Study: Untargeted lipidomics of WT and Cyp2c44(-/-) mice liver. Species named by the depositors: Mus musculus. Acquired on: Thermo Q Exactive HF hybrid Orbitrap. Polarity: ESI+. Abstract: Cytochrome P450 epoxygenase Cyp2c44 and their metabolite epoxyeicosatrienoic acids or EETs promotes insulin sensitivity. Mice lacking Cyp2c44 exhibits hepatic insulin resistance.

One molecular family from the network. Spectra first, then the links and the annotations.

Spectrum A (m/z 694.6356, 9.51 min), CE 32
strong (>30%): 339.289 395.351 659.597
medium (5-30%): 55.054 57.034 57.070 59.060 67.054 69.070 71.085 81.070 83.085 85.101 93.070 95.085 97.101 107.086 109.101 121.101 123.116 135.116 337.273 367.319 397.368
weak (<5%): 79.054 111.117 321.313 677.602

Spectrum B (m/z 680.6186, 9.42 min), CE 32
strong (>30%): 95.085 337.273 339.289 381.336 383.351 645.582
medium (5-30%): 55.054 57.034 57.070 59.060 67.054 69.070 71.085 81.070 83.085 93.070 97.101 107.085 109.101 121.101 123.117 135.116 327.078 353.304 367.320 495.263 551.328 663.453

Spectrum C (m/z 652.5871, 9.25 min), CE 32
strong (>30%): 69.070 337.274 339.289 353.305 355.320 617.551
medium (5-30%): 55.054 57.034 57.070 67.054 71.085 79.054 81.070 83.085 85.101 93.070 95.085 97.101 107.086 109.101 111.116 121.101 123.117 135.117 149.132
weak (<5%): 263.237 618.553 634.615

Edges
B = C +C2H4 (28.031)
A = C +C3H6 (42.048)

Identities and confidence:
B: [M+NH4]+ of DG 39:2, C42H78O5 (rule-based lipid annotation). Sum composition; the individual chains are not resolved.
C: Fragments are those of a diacylglycerol. Mass fits DG 37:2, C40H74O5, as [M+NH4]+. Only the total of carbons and double bonds is known.
A: Lipid: DG 18:1_22:1 (C43H80O5, [M+NH4]+).
